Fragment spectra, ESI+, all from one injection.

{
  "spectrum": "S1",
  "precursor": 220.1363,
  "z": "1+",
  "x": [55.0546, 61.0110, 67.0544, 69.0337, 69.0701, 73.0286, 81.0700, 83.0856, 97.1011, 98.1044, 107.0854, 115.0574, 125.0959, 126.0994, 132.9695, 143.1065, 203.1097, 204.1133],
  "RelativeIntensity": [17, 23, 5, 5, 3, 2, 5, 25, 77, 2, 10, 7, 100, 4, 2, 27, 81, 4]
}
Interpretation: Composition C10H22NO2S+; not identified further. Class: Lactones. Retention 196 s.

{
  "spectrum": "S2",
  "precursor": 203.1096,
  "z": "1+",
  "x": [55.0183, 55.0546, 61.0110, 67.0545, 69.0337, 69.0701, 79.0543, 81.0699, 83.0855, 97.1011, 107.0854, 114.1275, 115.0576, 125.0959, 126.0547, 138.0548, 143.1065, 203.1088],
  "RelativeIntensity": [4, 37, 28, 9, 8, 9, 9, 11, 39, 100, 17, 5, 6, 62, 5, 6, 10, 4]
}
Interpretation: Composition C10H19O2S+; not identified further. Retention 196 s.

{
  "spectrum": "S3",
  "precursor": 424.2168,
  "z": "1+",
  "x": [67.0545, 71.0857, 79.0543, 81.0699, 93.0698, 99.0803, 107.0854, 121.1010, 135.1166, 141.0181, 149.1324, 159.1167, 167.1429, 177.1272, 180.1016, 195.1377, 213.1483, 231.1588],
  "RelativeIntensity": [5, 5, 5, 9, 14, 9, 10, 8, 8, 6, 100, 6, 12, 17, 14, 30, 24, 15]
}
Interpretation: Likely formula C18H30O10 ([M+NH4]+, ion C18H34NO10+). Retention 197 s.

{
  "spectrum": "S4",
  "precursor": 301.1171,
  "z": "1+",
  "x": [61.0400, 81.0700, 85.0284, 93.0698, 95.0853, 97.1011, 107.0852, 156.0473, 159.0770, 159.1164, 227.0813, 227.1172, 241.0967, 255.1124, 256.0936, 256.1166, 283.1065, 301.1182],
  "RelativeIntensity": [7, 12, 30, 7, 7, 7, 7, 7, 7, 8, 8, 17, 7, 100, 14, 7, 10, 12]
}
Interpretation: Tentative composition C16H17N2O4+. Retention 197 s.

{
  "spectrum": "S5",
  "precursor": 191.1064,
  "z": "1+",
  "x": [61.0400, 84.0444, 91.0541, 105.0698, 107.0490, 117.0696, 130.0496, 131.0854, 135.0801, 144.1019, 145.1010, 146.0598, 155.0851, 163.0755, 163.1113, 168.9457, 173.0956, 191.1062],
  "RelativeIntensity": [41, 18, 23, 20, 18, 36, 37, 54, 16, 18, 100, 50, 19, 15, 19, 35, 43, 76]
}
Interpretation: Composition C12H15O2+; not identified further. Retention 197 s.

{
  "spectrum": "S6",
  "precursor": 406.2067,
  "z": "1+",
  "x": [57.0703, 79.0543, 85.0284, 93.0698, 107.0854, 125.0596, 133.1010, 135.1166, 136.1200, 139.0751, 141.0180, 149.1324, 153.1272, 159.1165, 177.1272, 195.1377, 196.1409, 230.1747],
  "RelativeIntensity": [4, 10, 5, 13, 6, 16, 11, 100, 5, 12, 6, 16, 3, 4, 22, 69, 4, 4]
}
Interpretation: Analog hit: 2-[2-[(Z)-pent-2-enyl]-3-[3,4,5-trihydroxy-6-(hydroxymethyl)oxan-2-yl]oxycyclopentyl]acetic acid | CCC=CCC1C(CC(=O)O)CCC1OC1OC(CO)C(O)C(O)C1O | [M+NH4]+ | delta +13.9793 | +O -H2. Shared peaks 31, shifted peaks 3. Ion C18H32NO9+, neutral C18H28O9. Reads as CH2 oxidized to a carbonyl. Retention 198 s.

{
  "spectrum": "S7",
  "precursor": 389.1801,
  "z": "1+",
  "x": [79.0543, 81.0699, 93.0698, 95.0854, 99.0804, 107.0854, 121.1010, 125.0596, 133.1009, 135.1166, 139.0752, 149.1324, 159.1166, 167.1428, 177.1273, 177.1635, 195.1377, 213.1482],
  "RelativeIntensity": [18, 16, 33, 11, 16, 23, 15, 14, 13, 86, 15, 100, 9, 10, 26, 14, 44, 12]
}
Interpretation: Composition C18H29O9+; not identified further. Retention 199 s.

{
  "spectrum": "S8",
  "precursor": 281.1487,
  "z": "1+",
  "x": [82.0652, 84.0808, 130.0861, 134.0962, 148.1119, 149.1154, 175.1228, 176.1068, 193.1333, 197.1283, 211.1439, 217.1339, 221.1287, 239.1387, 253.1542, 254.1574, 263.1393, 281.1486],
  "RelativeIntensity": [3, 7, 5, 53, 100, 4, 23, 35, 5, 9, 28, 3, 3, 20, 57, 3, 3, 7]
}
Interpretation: Likely formula C14H20N2O4 ([M+H]+, ion C14H21N2O4+). Retention 199 s.
Structure candidates for C14H20N2O4 [M+H]+, most likely first: 0.17 CC(=O)NC(CCCCn1c(C)ccc1C=O)C(=O)O (in silico); 0.83 something else

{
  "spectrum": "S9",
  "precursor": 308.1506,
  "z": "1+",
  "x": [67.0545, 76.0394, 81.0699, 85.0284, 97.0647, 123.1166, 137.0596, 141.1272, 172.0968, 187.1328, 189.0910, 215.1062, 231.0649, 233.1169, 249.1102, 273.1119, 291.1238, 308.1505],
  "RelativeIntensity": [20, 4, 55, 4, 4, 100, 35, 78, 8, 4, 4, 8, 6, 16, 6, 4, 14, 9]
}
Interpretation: Composition C13H26NO5S+; not identified further. Retention 200 s.

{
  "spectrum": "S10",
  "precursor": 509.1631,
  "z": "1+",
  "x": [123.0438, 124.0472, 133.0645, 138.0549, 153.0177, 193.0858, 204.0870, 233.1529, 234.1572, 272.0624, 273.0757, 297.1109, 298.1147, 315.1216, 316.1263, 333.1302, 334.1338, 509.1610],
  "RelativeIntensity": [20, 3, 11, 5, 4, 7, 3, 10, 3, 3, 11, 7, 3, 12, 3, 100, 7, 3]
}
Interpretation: Unknown. Retention 200 s.

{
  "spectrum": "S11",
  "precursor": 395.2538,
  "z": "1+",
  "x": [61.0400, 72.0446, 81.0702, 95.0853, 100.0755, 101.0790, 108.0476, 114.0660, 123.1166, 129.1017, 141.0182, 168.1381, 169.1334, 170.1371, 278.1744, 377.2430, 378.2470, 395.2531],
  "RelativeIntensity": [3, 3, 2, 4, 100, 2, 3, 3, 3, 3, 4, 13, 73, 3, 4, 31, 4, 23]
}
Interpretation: Tentative composition C21H35N2O5+. Retention 201 s.

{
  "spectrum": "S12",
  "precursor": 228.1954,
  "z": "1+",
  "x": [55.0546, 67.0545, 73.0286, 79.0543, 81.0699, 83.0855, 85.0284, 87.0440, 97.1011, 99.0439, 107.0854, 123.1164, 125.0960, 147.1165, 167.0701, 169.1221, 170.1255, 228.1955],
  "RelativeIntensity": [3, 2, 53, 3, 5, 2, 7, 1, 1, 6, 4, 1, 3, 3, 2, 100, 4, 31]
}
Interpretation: Likely formula C13H26NO2 ([M]+, ion C13H26NO2+). Retention 202 s.

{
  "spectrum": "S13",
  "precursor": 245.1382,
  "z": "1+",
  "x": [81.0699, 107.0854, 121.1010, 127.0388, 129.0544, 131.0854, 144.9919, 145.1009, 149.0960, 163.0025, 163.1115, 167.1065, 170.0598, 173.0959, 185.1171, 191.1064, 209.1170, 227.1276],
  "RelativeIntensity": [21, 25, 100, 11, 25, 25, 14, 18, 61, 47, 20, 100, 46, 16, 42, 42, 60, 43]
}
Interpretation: Likely formula C12H20O5 ([M+H]+, ion C12H21O5+). Retention 202 s.
Structure candidates for C12H20O5 [M+H]+, most likely first: 0.11 6-[5-(carboxymethyl)oxolan-2-yl]hexanoic acid, O=C(O)CCCCCC1CCC(CC(=O)O)O1; 0.89 something else

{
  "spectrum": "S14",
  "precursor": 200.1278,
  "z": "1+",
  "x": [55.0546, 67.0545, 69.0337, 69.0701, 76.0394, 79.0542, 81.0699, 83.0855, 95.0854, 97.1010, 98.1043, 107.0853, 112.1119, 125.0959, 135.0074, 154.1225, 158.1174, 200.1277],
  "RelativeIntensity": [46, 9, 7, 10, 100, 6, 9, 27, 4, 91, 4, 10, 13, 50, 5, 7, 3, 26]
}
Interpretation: Composition C10H18NO3+; not identified further. Retention 203 s.

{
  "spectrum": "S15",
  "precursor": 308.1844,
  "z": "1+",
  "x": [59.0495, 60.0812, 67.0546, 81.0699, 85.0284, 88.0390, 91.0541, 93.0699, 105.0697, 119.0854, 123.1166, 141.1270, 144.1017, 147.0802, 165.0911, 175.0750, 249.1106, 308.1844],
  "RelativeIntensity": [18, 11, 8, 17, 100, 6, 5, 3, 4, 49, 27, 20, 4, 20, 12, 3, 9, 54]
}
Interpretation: Likely formula C17H25NO4 ([M+H]+, ion C17H26NO4+). Retention 203 s.

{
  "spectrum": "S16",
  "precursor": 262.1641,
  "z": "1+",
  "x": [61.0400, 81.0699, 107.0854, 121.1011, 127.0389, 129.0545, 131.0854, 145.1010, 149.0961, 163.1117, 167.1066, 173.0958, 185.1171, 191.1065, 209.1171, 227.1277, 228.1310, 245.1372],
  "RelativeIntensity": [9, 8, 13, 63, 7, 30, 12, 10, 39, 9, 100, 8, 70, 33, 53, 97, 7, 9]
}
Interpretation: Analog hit: a known compound | CCCCCCC(C(=O)O)C(O)CC(=O)O | [M+NH4]+ | delta +12.0000 | +C. 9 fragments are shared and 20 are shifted. So [M+NH4]+ of C12H20O5. Treat the relationship as a lead only. Retention 203 s.

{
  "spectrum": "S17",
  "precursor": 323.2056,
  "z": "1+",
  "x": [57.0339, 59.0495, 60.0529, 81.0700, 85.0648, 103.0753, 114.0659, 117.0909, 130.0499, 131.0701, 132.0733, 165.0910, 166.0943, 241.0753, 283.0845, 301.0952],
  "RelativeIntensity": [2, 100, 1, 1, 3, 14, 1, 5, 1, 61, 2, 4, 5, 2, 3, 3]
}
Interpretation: Likely formula C15H30O7 ([M+H]+, ion C15H31O7+). Class: Organooxygen compounds. Retention 204 s.
Structure candidates for C15H30O7 [M+H]+, most likely first: 0.16 CC(O)COC(C)COC(C)COC(C)COC(C)C(=O)O (in silico); 0.03 CC(O)COC(C)COC(C)COC(C)COCCC(=O)O; 0.81 something else

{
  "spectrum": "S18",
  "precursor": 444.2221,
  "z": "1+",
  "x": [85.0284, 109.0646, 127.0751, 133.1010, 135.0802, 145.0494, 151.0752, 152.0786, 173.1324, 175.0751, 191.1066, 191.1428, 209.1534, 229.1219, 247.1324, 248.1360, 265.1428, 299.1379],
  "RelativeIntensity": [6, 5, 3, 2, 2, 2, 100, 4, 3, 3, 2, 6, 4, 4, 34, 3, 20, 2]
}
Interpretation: Likely formula C21H30O9 ([M+NH4]+, ion C21H34NO9+). Retention 204 s.
Structure candidates for C21H30O9 [M+NH4]+, most likely first: 0.37 gamma-CEHC Glc, Cc1c(OC2OC(CO)C(O)C(O)C2O)cc2c(c1C)OC(C)(CCC(=O)O)CC2; 0.63 something else

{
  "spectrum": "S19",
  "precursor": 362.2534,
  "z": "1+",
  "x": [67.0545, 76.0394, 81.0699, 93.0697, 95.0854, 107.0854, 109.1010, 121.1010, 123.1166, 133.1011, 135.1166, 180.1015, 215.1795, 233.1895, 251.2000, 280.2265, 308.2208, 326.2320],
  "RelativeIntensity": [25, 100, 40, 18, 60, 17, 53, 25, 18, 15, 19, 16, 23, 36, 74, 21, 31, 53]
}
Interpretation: Likely formula C18H35NO6 ([M+H]+, ion C18H36NO6+). Retention 205 s.
Structure candidates for C18H35NO6 [M+H]+, most likely first: 0.16 O=C(O)CNC(=O)CCCCCCCC(O)C(O)CCCCCCO (in silico); 0.84 something else

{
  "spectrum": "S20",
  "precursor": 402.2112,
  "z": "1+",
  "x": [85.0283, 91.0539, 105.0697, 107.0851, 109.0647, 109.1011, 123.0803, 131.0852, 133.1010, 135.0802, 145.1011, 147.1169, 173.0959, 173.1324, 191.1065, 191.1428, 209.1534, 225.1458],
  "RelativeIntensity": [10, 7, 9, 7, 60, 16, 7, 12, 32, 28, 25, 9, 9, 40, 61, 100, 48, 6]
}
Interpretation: Likely formula C19H28O8 ([M+NH4]+, ion C19H32NO8+). Retention 205 s.

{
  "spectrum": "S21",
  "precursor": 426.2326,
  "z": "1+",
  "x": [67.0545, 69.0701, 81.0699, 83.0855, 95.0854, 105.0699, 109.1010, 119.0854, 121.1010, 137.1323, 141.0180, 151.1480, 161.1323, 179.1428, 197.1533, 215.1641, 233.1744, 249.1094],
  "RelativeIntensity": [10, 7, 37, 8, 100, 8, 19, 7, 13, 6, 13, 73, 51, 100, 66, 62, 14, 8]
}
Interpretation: Likely formula C18H32O10 ([M+NH4]+, ion C18H36NO10+). Class: Fatty Acyls. Retention 205 s.

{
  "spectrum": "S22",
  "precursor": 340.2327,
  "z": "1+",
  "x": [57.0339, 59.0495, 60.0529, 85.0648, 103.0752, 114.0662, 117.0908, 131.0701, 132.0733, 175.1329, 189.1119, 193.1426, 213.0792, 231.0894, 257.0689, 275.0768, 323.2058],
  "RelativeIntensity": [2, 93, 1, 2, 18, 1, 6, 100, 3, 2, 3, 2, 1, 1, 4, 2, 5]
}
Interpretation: Likely formula C15H30O7 ([M+NH4]+, ion C15H34NO7+). Retention 205 s.
Structure candidates for C15H30O7 [M+NH4]+, most likely first: 0.17 CC(O)COC(C)COC(C)COC(C)COC(C)C(=O)O (in silico); 0.83 something else

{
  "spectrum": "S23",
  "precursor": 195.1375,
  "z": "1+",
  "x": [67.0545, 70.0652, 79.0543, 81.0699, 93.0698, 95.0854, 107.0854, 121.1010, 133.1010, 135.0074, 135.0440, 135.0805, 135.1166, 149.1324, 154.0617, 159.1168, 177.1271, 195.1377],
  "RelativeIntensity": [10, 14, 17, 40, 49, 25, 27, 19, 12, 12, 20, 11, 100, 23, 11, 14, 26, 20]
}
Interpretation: Precursor ion composition C12H19O2+; no structure assigned. Retention 206 s.

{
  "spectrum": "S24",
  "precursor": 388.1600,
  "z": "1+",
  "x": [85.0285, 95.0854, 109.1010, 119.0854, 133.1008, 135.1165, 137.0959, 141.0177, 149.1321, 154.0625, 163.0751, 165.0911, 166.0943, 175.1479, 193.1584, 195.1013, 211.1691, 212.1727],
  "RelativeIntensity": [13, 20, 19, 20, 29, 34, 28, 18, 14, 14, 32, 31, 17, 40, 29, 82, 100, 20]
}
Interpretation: Likely formula C17H22O9 ([M+NH4]+, ion C17H26NO9+). Class: Organooxygen compounds. Retention 206 s.

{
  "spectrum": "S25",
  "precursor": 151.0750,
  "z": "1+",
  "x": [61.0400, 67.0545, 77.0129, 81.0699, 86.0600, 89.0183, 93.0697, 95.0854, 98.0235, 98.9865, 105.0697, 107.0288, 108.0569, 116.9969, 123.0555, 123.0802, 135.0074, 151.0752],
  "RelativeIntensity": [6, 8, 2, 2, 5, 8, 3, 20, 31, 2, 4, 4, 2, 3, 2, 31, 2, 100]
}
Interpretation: Composition C9H11O2+; not identified further. Retention 207 s.

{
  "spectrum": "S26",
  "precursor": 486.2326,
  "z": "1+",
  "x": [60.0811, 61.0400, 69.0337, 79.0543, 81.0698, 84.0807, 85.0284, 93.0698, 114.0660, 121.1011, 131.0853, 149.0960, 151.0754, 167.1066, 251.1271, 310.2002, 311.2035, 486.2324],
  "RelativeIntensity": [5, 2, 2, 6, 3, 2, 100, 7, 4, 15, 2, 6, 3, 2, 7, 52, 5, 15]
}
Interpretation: Likely formula C23H35NO10 ([M+H]+, ion C23H36NO10+). Retention 207 s.

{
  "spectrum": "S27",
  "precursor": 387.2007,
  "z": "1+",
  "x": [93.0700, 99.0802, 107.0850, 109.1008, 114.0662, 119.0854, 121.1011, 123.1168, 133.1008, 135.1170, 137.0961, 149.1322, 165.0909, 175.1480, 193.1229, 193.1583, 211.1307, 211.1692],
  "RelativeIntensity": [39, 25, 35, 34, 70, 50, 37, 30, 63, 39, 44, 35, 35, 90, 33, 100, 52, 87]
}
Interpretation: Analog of 2-Cyclohexen-1-one, 3-[3-(beta-D-glucopyranosyloxy)butyl]-2,4,4-trimethyl- (CC(CC=C1C(C)C(=O)CCC1(C)C)OC1OC(CO)C(O)C(O)C1O); mass difference +13.9793, +O -H2. (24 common, 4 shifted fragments) So [M+H]+ of C19H30O8. The scaffold is a hypothesis. Retention 208 s.

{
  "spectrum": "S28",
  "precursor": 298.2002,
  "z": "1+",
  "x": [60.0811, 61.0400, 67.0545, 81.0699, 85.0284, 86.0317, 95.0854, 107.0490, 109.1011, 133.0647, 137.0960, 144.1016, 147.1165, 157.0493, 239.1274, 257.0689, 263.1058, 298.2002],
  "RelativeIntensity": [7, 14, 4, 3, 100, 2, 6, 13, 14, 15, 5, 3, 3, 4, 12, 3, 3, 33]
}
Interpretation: CAR 9:2, C16H27NO4, [M+H]+; acylcarnitine by its class-specific fragments. The chain is known only by its carbons and double bonds. Retention 209 s.

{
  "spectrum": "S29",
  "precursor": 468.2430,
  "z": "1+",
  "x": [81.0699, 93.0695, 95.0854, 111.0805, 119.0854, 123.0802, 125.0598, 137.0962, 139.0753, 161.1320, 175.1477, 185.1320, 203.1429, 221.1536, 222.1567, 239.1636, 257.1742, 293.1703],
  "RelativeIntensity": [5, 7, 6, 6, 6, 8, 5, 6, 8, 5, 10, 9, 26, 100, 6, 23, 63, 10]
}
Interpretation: Likely formula C20H34O11 ([M+NH4]+, ion C20H38NO11+). Class: Fatty Acyls. Retention 210 s.

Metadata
Sample origin: Homo sapiens
Mass spectrometer: Q Exactive
Preparation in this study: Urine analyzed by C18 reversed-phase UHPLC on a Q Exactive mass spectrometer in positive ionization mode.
Method: C18 RP-UHPLC positive mode, Q Exactive
Material: urine
Clinical group: type 1 diabetes
Dataset: SEED Grants - - Urine
Tags: GNPS, Urine, SEED Grants, Metabolomics
